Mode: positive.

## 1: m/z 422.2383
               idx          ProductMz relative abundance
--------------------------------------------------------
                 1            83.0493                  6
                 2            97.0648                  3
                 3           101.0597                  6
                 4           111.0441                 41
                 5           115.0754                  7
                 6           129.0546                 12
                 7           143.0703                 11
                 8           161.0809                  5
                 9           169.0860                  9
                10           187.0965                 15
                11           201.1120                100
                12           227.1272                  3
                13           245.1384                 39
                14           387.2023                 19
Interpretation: Ion C19H36NO9+, likely [M+NH4]+ of C19H32O9; structure open. Estimated probability 0.98. Retention time: 484 s.
Peak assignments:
83.0493 C5H7O+
101.0597 C5H9O2+
111.0441 C6H7O2+
115.0754 C6H11O2+
129.0546 C6H9O3+
143.0703 C7H11O3+
161.0809 C7H13O4+
169.0860 C9H13O3+
187.0965 C9H15O4+
201.1120 C10H17O4+
245.1384 C12H21O5+
387.2023 C19H31O8+

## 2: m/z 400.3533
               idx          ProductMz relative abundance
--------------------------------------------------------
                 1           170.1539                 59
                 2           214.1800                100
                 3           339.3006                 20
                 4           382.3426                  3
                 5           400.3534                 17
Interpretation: Ion C22H46N3O3+, likely [M+H]+ of C22H45N3O3; structure open. Estimated probability 0.96. Retention time: 486 s.
Candidates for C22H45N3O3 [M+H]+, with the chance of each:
CCCCCCCC(=O)NCCN(CCO)CCNC(=O)CCCCCCC (0.21)
CCCCCCCC(=O)NCCNCCN(CCO)C(=O)CCCCCCC (in silico) (0.03)
other (0.76)
Peak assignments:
170.1539 C10H20NO+
214.1800 C12H24NO2+
339.3006 C20H39N2O2+
400.3534 C22H46N3O3+ precursor

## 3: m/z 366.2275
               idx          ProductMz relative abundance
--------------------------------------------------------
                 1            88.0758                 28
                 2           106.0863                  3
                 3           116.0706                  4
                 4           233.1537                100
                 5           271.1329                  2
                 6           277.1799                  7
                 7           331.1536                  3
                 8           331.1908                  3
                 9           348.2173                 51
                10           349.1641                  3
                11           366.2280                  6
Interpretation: Ion C20H32NO5+, likely [M+H]+ of C20H31NO5; structure open. Estimated probability 0.84. Retention time: 486 s.
Candidates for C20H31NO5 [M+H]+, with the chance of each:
CC(C)(C)c1cc(C(=O)C(=O)N(CCO)CCO)cc(C(C)(C)C)c1O (in silico) (0.24)
other (0.76)
Peak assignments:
88.0758 C4H10NO+
116.0706 C5H10NO2+
233.1537 C15H21O2+
277.1799 C17H25O3+
348.2173 C20H30NO4+
366.2280 C20H32NO5+ precursor

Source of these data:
Source given for the study: Ocean Environmental Samples
Acquired on: Q Exactive
Study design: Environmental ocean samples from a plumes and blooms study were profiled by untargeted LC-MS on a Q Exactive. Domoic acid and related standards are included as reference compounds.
Method: Q Exactive LC-MS
Project: 220420 PlumesBlooms EnvMetabOrbi
MassIVE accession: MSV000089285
